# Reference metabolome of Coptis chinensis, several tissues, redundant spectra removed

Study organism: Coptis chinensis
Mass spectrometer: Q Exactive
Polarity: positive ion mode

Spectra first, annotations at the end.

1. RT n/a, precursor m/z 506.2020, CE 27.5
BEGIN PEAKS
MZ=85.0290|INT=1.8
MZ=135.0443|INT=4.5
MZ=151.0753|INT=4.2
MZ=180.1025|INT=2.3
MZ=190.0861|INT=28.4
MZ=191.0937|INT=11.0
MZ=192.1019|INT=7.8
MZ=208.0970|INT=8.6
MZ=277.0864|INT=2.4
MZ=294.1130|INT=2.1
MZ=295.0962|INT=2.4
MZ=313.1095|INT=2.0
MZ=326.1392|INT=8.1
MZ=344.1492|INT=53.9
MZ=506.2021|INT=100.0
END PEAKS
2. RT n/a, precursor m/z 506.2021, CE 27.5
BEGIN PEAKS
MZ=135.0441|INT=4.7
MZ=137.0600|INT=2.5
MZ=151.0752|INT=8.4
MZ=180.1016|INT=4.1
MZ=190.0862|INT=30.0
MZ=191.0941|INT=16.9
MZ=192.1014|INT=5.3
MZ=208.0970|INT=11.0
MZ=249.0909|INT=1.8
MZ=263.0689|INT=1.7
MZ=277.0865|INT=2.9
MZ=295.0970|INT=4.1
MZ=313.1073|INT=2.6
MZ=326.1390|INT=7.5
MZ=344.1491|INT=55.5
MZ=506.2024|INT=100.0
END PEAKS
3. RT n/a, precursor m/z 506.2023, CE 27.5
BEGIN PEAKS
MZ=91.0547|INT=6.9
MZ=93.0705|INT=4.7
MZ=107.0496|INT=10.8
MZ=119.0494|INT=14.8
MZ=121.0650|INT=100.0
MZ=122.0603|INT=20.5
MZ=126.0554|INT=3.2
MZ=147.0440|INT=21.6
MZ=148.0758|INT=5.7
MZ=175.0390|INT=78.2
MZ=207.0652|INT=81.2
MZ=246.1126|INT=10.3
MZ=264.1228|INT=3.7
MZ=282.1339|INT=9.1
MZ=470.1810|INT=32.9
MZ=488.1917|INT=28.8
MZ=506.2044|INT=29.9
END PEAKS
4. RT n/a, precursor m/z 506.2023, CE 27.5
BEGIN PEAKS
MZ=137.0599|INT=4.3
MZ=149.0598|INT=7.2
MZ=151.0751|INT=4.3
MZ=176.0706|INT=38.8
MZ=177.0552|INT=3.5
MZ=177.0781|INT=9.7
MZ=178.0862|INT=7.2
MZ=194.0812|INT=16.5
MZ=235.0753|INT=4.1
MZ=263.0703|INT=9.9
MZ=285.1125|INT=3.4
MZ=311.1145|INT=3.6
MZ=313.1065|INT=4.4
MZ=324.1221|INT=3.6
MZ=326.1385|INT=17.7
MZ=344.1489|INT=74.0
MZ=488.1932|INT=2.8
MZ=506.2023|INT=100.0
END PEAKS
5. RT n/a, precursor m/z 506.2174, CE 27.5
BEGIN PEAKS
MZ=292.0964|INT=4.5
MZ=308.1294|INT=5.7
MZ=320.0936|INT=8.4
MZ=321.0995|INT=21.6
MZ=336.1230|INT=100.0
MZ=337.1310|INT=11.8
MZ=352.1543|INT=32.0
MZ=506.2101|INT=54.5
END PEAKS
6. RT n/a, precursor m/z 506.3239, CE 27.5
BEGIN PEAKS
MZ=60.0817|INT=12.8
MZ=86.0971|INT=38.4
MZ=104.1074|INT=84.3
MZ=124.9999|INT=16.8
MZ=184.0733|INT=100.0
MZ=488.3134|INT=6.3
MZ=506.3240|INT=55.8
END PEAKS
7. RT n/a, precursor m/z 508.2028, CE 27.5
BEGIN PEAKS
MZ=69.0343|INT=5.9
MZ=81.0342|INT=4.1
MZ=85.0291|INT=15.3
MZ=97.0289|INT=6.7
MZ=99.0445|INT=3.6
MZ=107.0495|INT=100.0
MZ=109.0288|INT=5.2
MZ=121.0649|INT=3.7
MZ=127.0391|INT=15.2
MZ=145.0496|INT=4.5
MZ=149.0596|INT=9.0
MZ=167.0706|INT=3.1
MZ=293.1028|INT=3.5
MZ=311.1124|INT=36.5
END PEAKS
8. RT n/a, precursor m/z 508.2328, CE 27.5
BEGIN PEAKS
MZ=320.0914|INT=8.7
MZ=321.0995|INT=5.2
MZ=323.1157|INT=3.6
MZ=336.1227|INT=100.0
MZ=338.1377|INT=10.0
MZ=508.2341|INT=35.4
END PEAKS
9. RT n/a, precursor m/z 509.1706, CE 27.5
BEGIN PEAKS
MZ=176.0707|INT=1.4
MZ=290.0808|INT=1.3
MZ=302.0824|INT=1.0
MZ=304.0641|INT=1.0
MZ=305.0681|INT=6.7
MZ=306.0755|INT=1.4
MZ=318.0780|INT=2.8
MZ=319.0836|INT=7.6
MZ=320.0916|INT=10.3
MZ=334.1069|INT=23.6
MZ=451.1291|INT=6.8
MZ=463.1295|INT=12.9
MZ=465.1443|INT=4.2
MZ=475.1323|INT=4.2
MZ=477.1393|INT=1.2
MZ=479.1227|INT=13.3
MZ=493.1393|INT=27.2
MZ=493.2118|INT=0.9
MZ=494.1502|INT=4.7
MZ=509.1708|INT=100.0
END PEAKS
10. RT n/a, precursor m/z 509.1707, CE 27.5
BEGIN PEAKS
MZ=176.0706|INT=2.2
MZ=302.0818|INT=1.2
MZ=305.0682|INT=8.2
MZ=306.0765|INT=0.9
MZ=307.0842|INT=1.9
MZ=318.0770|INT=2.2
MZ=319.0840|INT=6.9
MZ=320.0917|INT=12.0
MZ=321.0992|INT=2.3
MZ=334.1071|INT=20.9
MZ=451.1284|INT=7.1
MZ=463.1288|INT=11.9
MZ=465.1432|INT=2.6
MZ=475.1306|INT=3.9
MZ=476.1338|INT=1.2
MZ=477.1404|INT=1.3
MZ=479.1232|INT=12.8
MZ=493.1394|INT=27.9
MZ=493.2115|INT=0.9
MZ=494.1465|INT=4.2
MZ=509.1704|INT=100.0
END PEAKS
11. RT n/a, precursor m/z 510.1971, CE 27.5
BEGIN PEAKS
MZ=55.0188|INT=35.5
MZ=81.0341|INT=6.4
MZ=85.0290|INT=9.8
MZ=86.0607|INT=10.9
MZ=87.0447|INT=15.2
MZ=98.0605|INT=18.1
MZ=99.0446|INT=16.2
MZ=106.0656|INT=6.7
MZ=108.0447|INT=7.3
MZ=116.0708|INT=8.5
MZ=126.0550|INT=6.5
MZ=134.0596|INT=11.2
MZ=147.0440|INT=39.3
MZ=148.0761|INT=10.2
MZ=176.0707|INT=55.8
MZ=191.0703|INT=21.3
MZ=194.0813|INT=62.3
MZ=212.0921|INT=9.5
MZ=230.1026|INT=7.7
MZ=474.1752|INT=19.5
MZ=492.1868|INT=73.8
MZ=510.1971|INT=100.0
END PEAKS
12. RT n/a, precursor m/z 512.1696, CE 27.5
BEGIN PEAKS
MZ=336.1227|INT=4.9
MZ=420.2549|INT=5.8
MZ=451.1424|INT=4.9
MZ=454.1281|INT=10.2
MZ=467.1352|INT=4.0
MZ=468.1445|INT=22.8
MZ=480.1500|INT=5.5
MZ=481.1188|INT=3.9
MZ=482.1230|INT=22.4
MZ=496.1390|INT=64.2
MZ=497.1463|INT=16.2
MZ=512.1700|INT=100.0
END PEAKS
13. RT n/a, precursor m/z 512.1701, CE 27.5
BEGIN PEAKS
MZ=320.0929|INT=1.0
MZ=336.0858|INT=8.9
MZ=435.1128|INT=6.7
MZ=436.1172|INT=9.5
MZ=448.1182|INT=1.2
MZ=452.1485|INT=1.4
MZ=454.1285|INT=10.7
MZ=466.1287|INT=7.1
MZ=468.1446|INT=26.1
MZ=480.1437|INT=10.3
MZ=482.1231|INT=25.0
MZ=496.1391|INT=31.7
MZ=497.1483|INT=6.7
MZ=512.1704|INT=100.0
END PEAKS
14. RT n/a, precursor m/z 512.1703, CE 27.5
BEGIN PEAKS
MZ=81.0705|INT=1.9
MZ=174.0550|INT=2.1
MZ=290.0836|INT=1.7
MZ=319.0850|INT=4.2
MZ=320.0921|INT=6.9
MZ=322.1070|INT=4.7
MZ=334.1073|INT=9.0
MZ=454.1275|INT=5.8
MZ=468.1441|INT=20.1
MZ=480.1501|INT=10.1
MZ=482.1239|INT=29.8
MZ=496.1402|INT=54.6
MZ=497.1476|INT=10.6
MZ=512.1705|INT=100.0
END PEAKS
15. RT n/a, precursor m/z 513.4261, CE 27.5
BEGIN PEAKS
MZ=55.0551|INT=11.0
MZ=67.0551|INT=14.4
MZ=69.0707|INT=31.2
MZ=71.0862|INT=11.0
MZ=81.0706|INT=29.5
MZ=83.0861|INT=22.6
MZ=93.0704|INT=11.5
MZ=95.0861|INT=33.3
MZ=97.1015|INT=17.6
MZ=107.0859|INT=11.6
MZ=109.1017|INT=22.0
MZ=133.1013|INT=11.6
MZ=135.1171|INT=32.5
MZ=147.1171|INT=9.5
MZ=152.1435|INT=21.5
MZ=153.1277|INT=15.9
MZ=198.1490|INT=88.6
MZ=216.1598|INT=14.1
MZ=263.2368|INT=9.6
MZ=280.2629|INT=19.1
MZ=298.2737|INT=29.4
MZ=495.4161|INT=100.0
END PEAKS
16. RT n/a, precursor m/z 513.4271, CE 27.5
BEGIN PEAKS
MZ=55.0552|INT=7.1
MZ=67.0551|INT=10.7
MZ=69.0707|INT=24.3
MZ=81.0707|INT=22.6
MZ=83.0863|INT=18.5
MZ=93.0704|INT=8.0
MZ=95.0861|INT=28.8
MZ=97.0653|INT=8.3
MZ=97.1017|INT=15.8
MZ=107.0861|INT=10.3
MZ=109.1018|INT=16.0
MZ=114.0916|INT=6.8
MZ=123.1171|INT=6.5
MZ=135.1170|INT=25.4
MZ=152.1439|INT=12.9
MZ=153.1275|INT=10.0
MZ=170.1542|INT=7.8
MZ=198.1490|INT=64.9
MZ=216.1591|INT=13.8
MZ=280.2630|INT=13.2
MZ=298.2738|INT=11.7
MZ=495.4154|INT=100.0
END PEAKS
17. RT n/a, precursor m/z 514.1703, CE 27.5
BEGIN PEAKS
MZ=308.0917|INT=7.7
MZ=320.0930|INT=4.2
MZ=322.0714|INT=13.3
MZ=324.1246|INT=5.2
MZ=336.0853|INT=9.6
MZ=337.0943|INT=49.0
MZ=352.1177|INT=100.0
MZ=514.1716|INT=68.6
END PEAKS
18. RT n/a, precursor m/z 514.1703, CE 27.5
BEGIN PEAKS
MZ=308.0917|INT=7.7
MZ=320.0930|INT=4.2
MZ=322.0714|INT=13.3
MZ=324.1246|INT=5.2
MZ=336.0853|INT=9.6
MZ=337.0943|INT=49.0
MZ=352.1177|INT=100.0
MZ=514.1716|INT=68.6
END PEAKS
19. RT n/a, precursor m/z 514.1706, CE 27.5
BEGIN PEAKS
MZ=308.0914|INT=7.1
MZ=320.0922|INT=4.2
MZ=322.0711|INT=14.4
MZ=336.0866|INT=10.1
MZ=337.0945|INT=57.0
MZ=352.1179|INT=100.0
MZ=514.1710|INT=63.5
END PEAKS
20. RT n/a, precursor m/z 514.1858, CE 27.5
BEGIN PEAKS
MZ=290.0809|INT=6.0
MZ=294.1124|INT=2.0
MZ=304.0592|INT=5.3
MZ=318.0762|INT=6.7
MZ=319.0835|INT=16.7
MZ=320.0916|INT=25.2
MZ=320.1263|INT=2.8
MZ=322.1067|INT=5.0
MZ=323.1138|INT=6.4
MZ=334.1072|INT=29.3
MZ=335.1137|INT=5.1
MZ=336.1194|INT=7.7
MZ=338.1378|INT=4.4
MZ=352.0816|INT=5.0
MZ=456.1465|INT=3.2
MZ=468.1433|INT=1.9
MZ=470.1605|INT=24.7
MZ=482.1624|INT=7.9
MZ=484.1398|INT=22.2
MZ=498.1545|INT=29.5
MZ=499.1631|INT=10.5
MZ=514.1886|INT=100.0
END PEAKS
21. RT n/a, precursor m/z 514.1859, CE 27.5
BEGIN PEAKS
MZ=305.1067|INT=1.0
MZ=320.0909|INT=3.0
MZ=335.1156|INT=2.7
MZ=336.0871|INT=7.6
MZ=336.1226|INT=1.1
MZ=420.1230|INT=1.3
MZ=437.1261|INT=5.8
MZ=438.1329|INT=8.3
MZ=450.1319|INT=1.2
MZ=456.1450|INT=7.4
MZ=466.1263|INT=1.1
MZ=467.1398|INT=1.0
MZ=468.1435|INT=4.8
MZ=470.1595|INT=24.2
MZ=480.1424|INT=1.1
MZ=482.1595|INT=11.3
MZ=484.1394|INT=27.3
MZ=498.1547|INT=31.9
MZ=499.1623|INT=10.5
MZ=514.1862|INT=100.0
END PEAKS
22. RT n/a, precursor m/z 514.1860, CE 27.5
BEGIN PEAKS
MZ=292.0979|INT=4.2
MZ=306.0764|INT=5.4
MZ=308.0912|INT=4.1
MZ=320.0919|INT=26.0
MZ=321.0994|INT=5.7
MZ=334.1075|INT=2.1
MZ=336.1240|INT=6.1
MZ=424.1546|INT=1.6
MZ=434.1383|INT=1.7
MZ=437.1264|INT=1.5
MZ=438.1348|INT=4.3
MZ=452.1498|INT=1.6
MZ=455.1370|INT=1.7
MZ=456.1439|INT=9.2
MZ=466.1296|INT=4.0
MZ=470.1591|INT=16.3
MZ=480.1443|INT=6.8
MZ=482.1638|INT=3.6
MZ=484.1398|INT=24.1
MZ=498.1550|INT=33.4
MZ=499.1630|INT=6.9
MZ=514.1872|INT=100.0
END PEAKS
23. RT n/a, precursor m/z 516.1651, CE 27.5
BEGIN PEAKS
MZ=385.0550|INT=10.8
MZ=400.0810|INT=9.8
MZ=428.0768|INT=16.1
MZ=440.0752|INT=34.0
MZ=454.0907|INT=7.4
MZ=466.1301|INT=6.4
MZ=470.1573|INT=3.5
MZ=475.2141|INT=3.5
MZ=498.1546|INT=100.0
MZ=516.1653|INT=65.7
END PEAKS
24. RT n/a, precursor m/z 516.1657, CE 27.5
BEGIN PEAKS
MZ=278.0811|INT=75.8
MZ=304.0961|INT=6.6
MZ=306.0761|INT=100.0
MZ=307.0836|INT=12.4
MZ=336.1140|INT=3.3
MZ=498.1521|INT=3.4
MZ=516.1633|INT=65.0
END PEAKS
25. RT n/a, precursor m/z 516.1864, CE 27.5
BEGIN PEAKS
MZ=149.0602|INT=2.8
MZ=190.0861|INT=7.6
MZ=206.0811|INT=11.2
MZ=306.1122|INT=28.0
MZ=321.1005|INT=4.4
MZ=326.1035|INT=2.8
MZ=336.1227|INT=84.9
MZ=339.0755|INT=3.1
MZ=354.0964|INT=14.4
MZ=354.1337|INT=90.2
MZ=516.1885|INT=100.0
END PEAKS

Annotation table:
1 (506.2020): Likely formula C25H31NO10 ([M+H]+, ion C25H32NO10+). Class: Organooxygen compounds. (p = 0.99).
Peak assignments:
135.0443 = C8H7O2+
151.0753 = C9H11O2+
180.1025 = C10H14NO2+
190.0861 = C11H12NO2+
191.0937 = C11H13NO2+•
192.1019 = C11H14NO2+
208.0970 = C11H14NO3+
277.0864 = C18H13O3+
295.0962 = C18H15O4+
326.1392 = C19H20NO4+
344.1492 = C19H22NO5+
506.2021 = C25H32NO10+ (precursor)
2 (506.2021): Likely formula C25H31NO10 ([M+H]+, ion C25H32NO10+). Class: Organooxygen compounds.
Peak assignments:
135.0441 = C8H7O2+
137.0600 = C8H9O2+
151.0752 = C9H11O2+
180.1016 = C10H14NO2+
190.0862 = C11H12NO2+
191.0941 = C11H13NO2+•
192.1014 = C11H14NO2+
208.0970 = C11H14NO3+
277.0865 = C18H13O3+
295.0970 = C18H15O4+
313.1073 = C18H17O5+
326.1390 = C19H20NO4+
344.1491 = C19H22NO5+
506.2024 = C25H32NO10+ (precursor)
3 (506.2023): Composition C25H32NO10+; not identified further. Class: Cinnamic acids and derivatives. (p = 1.00).
Peak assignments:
91.0547 = C7H7+
93.0705 = C7H9+
107.0496 = C7H7O+
119.0494 = C8H7O+
121.0650 = C8H9O+
122.0603 = C7H8NO+
147.0440 = C9H7O2+
148.0758 = C9H10NO+
175.0390 = C10H7O3+
207.0652 = C11H11O4+
246.1126 = C14H16NO3+
282.1339 = C14H20NO5+
470.1810 = C25H28NO8+ (loss of 2 H2O)
488.1917 = C25H30NO9+ (loss of H2O)
506.2044 = C25H32NO10+ (precursor)
4 (506.2023): Likely formula C25H31NO10 ([M+H]+, ion C25H32NO10+). (p = 0.95).
Peak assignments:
137.0599 = C8H9O2+
149.0598 = C9H9O2+
151.0751 = C9H11O2+
176.0706 = C10H10NO2+
177.0552 = C10H9O3+
177.0781 = C10H11NO2+•
178.0862 = C10H12NO2+
194.0812 = C10H12NO3+
235.0753 = C16H11O2+
263.0703 = C17H11O3+
285.1125 = C17H17O4+
313.1065 = C18H17O5+
324.1221 = C19H18NO4+
326.1385 = C19H20NO4+
344.1489 = C19H22NO5+
506.2023 = C25H32NO10+ (precursor)
5 (506.2174): No confident match or formula.
6 (506.3239): [M+H]+ of LPC 17:2, C25H48NO7P (rule-based lipid annotation).
Peak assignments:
60.0817 = C3H10N+
86.0971 = C5H12N+
104.1074 = C5H14NO+
124.9999 = C2H6O4P+
184.0733 = C5H15NO4P+
488.3134 = C25H47NO6P+ (loss of H2O)
506.3240 = C25H49NO7P+ (precursor)
7 (508.2028): Likely formula C21H30O13 ([M+NH4]+, ion C21H34NO13+). (p = 0.99).
Peak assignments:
69.0343 = C4H5O+
81.0342 = C5H5O+
85.0291 = C4H5O2+
97.0289 = C5H5O2+
107.0495 = C7H7O+
109.0288 = C6H5O2+
127.0391 = C6H7O3+
145.0496 = C6H9O4+
149.0596 = C9H9O2+
311.1124 = C15H19O7+
8 (508.2328): Tentative composition C29H34NO7+.
Peak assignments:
320.0914 = C19H14NO4+
336.1227 = C20H18NO4+
338.1377 = C20H20NO4+
508.2341 = C29H34NO7+ (precursor)
9 (509.1706): Composition C30H25N2O6+; not identified further. (p = 0.99).
Peak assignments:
176.0707 = C10H10NO2+
290.0808 = C18H12NO3+
305.0681 = C18H11NO4+•
306.0755 = C18H12NO4+
319.0836 = C19H13NO4+•
320.0916 = C19H14NO4+
334.1069 = C20H16NO4+
451.1291 = C27H19N2O5+ (loss of C3H6O)
463.1295 = C28H19N2O5+ (loss of C2H6O)
465.1443 = C28H21N2O5+ (loss of C2H4O)
479.1227 = C28H19N2O6+ (loss of C2H6)
493.1393 = C29H21N2O6+ (loss of CH4)
509.1708 = C30H25N2O6+ (precursor)
10 (509.1707): Composition C30H25N2O6+; not identified further.
Peak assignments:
176.0706 = C10H10NO2+
302.0818 = C19H12NO3+
305.0682 = C18H11NO4+•
318.0770 = C19H12NO4+
319.0840 = C19H13NO4+•
320.0917 = C19H14NO4+
334.1071 = C20H16NO4+
451.1284 = C27H19N2O5+ (loss of C3H6O)
463.1288 = C28H19N2O5+ (loss of C2H6O)
465.1432 = C28H21N2O5+ (loss of C2H4O)
475.1306 = C29H19N2O5+ (loss of CH6O)
479.1232 = C28H19N2O6+ (loss of C2H6)
493.1394 = C29H21N2O6+ (loss of CH4)
494.1465 = C29H22N2O6+•
509.1704 = C30H25N2O6+ (precursor)
11 (510.1971): Tentative composition C24H32NO11+. (p = 0.78).
Peak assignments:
55.0188 = C3H3O+
81.0341 = C5H5O+
85.0290 = C4H5O2+
86.0607 = C4H8NO+
87.0447 = C4H7O2+
98.0605 = C5H8NO+
99.0446 = C5H7O2+
106.0656 = C7H8N+
108.0447 = C6H6NO+
116.0708 = C5H10NO2+
126.0550 = C6H8NO2+
134.0596 = C8H8NO+
147.0440 = C9H7O2+
148.0761 = C9H10NO+
176.0707 = C10H10NO2+
191.0703 = C11H11O3+
194.0813 = C10H12NO3+
212.0921 = C10H14NO4+
230.1026 = C10H16NO5+
474.1752 = C24H28NO9+ (loss of 2 H2O)
492.1868 = C24H30NO10+ (loss of H2O)
510.1971 = C24H32NO11+ (precursor)
12 (512.1696): Composition C30H26NO7+; not identified further.
Peak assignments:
336.1227 = C20H18NO4+
454.1281 = C27H20NO6+ (loss of C3H6O)
468.1445 = C28H22NO6+ (loss of C2H4O)
482.1230 = C28H20NO7+ (loss of C2H6)
496.1390 = C29H22NO7+ (loss of CH4)
497.1463 = C29H23NO7+•
512.1700 = C30H26NO7+ (precursor)
13 (512.1701): Composition C30H26NO7+; not identified further. (p = 0.98).
Peak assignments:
336.0858 = C19H14NO5+
436.1172 = C27H18NO5+ (loss of C3H8O2)
452.1485 = C28H22NO5+ (loss of C2H4O2)
454.1285 = C27H20NO6+ (loss of C3H6O)
466.1287 = C28H20NO6+ (loss of C2H6O)
468.1446 = C28H22NO6+ (loss of C2H4O)
480.1437 = C29H22NO6+ (loss of CH4O)
482.1231 = C28H20NO7+ (loss of C2H6)
496.1391 = C29H22NO7+ (loss of CH4)
497.1483 = C29H23NO7+•
512.1704 = C30H26NO7+ (precursor)
14 (512.1703): Composition C30H26NO7+; not identified further.
Peak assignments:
320.0921 = C19H14NO4+
322.1070 = C19H16NO4+
334.1073 = C20H16NO4+
454.1275 = C27H20NO6+ (loss of C3H6O)
468.1441 = C28H22NO6+ (loss of C2H4O)
482.1239 = C28H20NO7+ (loss of C2H6)
496.1402 = C29H22NO7+ (loss of CH4)
497.1476 = C29H23NO7+•
512.1705 = C30H26NO7+ (precursor)
15 (513.4261): Composition C29H57N2O5+; not identified further. Class: Fatty Acyls.
Peak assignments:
55.0551 = C4H7+
67.0551 = C5H7+
69.0707 = C5H9+
71.0862 = C5H11+
81.0706 = C6H9+
83.0861 = C6H11+
93.0704 = C7H9+
95.0861 = C7H11+
97.1015 = C7H13+
107.0859 = C8H11+
109.1017 = C8H13+
133.1013 = C10H13+
135.1171 = C10H15+
147.1171 = C11H15+
152.1435 = C10H18N+
153.1277 = C10H17O+
198.1490 = C11H20NO2+
216.1598 = C11H22NO3+
263.2368 = C18H31O+
280.2629 = C18H34NO+
298.2737 = C18H36NO2+
495.4161 = C29H55N2O4+ (loss of H2O)
16 (513.4271): Composition C29H57N2O5+; not identified further. Class: Fatty Acyls.
Peak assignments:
55.0552 = C4H7+
67.0551 = C5H7+
69.0707 = C5H9+
81.0707 = C6H9+
83.0863 = C6H11+
93.0704 = C7H9+
95.0861 = C7H11+
97.0653 = C6H9O+
97.1017 = C7H13+
107.0861 = C8H11+
109.1018 = C8H13+
114.0916 = C6H12NO+
123.1171 = C9H15+
135.1170 = C10H15+
152.1439 = C10H18N+
153.1275 = C10H17O+
170.1542 = C10H20NO+
198.1490 = C11H20NO2+
216.1591 = C11H22NO3+
280.2630 = C18H34NO+
298.2738 = C18H36NO2+
495.4154 = C29H55N2O4+ (loss of H2O)
17 (514.1703): Composition C26H28NO10+; not identified further. (p = 0.96).
Peak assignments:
308.0917 = C18H14NO4+
320.0930 = C19H14NO4+
322.0714 = C18H12NO5+
324.1246 = C19H18NO4+
337.0943 = C19H15NO5+•
352.1177 = C20H18NO5+
514.1716 = C26H28NO10+ (precursor)
18 (514.1703): Composition C26H28NO10+; not identified further.
Peak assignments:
308.0917 = C18H14NO4+
320.0930 = C19H14NO4+
322.0714 = C18H12NO5+
324.1246 = C19H18NO4+
337.0943 = C19H15NO5+•
352.1177 = C20H18NO5+
514.1716 = C26H28NO10+ (precursor)
19 (514.1706): Composition C26H28NO10+; not identified further.
Peak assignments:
308.0914 = C18H14NO4+
320.0922 = C19H14NO4+
322.0711 = C18H12NO5+
336.0866 = C19H14NO5+
337.0945 = C19H15NO5+•
352.1179 = C20H18NO5+
514.1710 = C26H28NO10+ (precursor)
20 (514.1858): Likely formula C30H28NO7 ([M]+, ion C30H28NO7+). (p = 0.92).
Chance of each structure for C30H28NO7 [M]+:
COc1ccc(C(=O)Cc2c3[n+](cc4c(OC)c(OC)ccc24)CCc2cc4c(cc2-3)OCO4)cc1OC (in silico), p=13%
something else, p=87%
Peak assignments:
290.0809 = C18H12NO3+
294.1124 = C18H16NO3+
304.0592 = C15H12O7+•
318.0762 = C19H12NO4+
319.0835 = C19H13NO4+•
320.0916 = C19H14NO4+
322.1067 = C19H16NO4+
323.1138 = C16H19O7+
334.1072 = C20H16NO4+
335.1137 = C17H19O7+
336.1194 = C17H20O7+•
338.1378 = C20H20NO4+
352.0816 = C19H14NO6+
468.1433 = C28H22NO6+ (loss of C2H6O)
470.1605 = C28H24NO6+ (loss of C2H4O)
484.1398 = C28H22NO7+ (loss of C2H6)
498.1545 = C29H24NO7+ (loss of CH4)
499.1631 = C29H25NO7+•
514.1886 = C30H28NO7+ (precursor)
21 (514.1859): Composition C30H28NO7+; not identified further. (p = 0.98).
Peak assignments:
320.0909 = C19H14NO4+
336.0871 = C19H14NO5+
420.1230 = C27H18NO4+ (loss of C3H10O3)
437.1261 = C27H19NO5+•
438.1329 = C27H20NO5+ (loss of C3H8O2)
456.1450 = C27H22NO6+ (loss of C3H6O)
468.1435 = C28H22NO6+ (loss of C2H6O)
470.1595 = C28H24NO6+ (loss of C2H4O)
482.1595 = C29H24NO6+ (loss of CH4O)
484.1394 = C28H22NO7+ (loss of C2H6)
498.1547 = C29H24NO7+ (loss of CH4)
499.1623 = C29H25NO7+•
514.1862 = C30H28NO7+ (precursor)
22 (514.1860): Composition C30H28NO7+; not identified further.
Peak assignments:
292.0979 = C18H14NO3+
306.0764 = C18H12NO4+
308.0912 = C18H14NO4+
320.0919 = C19H14NO4+
321.0994 = C19H15NO4+•
334.1075 = C20H16NO4+
336.1240 = C20H18NO4+
424.1546 = C27H22NO4+ (loss of C3H6O3)
434.1383 = C28H20NO4+ (loss of C2H8O3)
438.1348 = C27H20NO5+ (loss of C3H8O2)
452.1498 = C28H22NO5+ (loss of C2H6O2)
456.1439 = C27H22NO6+ (loss of C3H6O)
466.1296 = C28H20NO6+ (loss of C2H8O)
470.1591 = C28H24NO6+ (loss of C2H4O)
480.1443 = C29H22NO6+ (loss of CH6O)
484.1398 = C28H22NO7+ (loss of C2H6)
498.1550 = C29H24NO7+ (loss of CH4)
499.1630 = C29H25NO7+•
514.1872 = C30H28NO7+ (precursor)
23 (516.1651): No annotation.
24 (516.1657): Unassigned.
25 (516.1864): Tentative composition C26H30NO10+. (p = 0.84).
Peak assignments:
190.0861 = C11H12NO2+
206.0811 = C11H12NO3+
306.1122 = C19H16NO3+
336.1227 = C20H18NO4+
354.0964 = C19H16NO6+
354.1337 = C20H20NO5+
516.1885 = C26H30NO10+ (precursor)
